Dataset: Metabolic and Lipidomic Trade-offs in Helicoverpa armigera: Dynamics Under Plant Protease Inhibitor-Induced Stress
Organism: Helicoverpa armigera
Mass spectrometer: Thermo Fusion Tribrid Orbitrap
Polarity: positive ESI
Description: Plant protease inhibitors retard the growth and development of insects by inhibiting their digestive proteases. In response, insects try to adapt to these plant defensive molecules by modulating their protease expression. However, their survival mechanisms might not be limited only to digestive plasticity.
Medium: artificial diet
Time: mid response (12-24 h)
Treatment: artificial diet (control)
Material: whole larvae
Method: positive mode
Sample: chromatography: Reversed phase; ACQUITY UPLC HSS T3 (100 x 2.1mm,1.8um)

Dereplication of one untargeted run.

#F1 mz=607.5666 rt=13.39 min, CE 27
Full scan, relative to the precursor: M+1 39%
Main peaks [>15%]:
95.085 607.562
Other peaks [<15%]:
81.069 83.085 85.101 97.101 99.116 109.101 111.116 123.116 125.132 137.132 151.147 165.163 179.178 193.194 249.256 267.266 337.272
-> Fragment formulas: 109.101 C8H13+, 95.085 C7H11+. Ion formula C39H75O4+; adduct and structure open. Class: Glycerolipids. (p = 1.00)

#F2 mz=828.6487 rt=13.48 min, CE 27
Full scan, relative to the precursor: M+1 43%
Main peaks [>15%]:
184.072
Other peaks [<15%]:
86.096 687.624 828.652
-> Ion formula C47H91NO8P+; adduct and structure open. Class: Glycerophospholipids. (p = 0.98)

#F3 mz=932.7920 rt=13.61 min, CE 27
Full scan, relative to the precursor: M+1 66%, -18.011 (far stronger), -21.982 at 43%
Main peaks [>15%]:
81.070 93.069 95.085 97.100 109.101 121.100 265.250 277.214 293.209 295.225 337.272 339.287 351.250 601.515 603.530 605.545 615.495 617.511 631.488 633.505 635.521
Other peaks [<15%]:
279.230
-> Tentative composition C57H106NO8+.

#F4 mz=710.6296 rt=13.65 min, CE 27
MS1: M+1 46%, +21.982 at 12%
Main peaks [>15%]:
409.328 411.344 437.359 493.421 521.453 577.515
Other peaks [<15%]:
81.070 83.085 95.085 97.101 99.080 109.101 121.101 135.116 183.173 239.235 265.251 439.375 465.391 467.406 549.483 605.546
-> triacylglycerol; TG 40:1; C43H80O6; [M+NH4]+.

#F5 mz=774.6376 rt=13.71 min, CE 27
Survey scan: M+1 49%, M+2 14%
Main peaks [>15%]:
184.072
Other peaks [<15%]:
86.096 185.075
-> [M+H]+ of PC O-36:1, C44H88NO7P (rule-based lipid annotation). Only the total of carbons and double bonds is known.

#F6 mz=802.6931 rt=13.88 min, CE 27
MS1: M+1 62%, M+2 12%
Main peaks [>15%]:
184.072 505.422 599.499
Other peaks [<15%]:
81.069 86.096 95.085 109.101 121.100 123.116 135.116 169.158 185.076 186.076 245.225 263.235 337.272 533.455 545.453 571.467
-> [M+NH4]+ of TG 47:4, C50H88O6 (rule-based lipid annotation).

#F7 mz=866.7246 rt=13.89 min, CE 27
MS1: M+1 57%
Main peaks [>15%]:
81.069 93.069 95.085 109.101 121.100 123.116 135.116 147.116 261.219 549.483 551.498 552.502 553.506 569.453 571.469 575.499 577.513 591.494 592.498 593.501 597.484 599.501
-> Assigned ions: 597.484 C39H65O4+, 575.499 C37H67O4+, 571.469 C37H63O4+, 569.453 C37H61O4+. [M+NH4]+ of TG 52:7, C55H92O6 (rule-based lipid annotation). Only the total of carbons and double bonds is known.

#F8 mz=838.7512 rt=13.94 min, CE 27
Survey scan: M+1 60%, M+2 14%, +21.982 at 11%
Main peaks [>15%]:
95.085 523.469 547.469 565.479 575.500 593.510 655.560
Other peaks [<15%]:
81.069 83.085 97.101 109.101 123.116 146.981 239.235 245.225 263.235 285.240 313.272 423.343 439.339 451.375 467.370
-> Ion formula C51H100NO7+; adduct and structure open. Class: Glycerolipids. (p = 0.95)

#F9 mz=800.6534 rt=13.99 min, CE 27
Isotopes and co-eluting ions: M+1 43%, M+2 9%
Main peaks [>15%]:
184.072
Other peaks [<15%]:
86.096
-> C46H91NO7P+; most likely C46H90NO7P as [M+H]+. No structure assigned. Class: Glycerophospholipids. (p = 0.90)

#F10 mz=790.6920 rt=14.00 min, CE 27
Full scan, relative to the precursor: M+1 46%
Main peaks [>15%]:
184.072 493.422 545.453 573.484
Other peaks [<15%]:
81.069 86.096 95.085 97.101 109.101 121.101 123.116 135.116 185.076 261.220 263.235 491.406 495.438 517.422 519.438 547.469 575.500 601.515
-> Lipid: TG 46:3 (C49H88O6, [M+NH4]+). Sum composition; the individual chains are not resolved.

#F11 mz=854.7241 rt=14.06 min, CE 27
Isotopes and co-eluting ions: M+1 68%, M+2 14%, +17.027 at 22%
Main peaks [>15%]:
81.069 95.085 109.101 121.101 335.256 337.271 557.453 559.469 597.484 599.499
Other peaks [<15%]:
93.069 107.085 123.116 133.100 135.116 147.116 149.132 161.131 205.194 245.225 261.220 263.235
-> Lipid: TG 51:6 (C54H92O6, [M+NH4]+).

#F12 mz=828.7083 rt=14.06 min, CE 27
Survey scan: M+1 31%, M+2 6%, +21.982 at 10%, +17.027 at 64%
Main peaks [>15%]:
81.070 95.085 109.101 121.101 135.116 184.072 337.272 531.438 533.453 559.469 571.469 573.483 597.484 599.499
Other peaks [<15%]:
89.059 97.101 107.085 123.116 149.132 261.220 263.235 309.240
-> Lipid: TG 49:5 (C52H90O6, [M+NH4]+). Sum composition; the individual chains are not resolved.

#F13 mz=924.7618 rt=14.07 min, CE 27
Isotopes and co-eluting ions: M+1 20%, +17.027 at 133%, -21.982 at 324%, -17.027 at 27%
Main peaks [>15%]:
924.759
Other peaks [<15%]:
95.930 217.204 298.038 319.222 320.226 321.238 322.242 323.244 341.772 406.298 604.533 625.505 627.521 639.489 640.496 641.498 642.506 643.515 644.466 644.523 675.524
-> Ion formula C56H103NNaO7+; adduct and structure open. Another ion of the same compound would help confirm this. (p = 0.91)

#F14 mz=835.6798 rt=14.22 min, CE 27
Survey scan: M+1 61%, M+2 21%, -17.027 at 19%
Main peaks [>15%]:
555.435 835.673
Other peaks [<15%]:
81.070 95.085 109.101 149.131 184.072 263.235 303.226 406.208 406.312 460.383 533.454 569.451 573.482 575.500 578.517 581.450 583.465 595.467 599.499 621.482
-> Tentative composition C52H92NaO6+.

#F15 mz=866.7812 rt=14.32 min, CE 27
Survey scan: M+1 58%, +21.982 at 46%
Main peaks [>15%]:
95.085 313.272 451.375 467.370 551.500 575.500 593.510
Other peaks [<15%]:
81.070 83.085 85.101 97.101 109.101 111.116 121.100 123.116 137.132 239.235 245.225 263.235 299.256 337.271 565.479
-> Assigned ions: 593.510 C37H69O5+, 551.500 C35H67O4+, 467.370 C28H51O5+, 313.272 C19H37O3+. Ion formula C53H104NO7+; adduct and structure open. Class: Glycerolipids. (p = 0.96)

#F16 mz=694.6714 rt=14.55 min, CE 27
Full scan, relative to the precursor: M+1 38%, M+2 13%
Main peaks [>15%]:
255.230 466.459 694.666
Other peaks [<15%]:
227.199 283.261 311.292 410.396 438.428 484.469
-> Tentative composition C44H88NO4+. Class: Fatty Acyls. (p = 0.68)

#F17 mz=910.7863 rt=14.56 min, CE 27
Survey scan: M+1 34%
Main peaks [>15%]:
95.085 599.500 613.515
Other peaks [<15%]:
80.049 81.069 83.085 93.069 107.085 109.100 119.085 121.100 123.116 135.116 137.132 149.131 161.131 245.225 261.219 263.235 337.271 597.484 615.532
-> Peaks explained: 613.515 C40H69O4+, 599.500 C39H67O4+. Lipid: TG 55:6 (C58H100O6, [M+NH4]+).

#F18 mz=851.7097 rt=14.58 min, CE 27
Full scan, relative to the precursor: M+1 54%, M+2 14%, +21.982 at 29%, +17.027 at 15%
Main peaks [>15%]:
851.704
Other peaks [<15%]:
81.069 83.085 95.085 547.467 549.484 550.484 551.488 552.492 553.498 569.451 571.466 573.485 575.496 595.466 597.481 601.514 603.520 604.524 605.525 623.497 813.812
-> Fragment formulas: 623.497 C39H68NaO4+, 571.466 C35H64NaO4+, 569.451 C35H62NaO4+. C53H96NaO6+; most likely C53H96O6 as [M+Na]+. No structure assigned. Class: Glycerolipids. (p = 0.96)

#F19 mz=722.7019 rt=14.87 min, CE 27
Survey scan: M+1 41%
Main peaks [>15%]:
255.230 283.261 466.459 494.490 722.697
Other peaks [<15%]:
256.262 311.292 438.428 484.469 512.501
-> Tentative composition C46H92NO4+. (p = 0.53)

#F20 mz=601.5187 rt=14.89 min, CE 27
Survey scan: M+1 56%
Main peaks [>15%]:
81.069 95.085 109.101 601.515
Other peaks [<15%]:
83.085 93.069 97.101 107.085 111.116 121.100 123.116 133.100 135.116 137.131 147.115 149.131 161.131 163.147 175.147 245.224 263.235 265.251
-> Assigned ions: 135.116 C10H15+, 123.116 C9H15+, 121.100 C9H13+, 109.101 C8H13+, 95.085 C7H11+, 81.069 C6H9+. Ion formula C39H69O4+; adduct and structure open. Class: Glycerolipids. (p = 1.00)

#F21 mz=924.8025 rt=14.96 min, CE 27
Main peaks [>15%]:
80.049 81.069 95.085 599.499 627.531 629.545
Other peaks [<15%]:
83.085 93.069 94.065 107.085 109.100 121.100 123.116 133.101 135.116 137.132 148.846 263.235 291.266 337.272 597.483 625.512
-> triacylglycerol; TG 56:6; C59H102O6; [M+NH4]+. Sum composition; the individual chains are not resolved.

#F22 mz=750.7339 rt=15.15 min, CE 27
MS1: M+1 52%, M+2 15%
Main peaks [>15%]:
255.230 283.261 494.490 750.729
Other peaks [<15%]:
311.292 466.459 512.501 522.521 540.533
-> Tentative composition C48H96NO4+. (p = 0.53)

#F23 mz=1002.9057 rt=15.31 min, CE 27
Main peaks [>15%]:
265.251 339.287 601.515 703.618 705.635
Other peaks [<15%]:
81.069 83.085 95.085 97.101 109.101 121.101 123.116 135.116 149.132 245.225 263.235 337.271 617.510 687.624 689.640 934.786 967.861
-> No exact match. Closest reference: TG 60:4 ([M+NH4]+ 984.8954), shifted by +18.0106 (+H2O). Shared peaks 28, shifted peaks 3. Ion formula C63H120NO7+. The formula is firmer than the structure.

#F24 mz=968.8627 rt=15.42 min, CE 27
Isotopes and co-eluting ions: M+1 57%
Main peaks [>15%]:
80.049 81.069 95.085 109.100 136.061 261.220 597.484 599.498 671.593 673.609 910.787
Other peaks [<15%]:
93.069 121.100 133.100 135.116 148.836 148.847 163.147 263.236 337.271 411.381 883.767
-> Ion formula C62H114NO6+; adduct and structure open. Class: Glycerolipids. (p = 0.97)

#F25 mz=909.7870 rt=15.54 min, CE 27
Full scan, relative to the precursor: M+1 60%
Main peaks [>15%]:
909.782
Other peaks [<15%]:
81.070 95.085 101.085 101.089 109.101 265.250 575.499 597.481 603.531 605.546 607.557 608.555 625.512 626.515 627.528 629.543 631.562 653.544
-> C57H106NaO6+; most likely C57H106O6 as [M+Na]+. No structure assigned. Class: Glycerolipids. (p = 0.97)
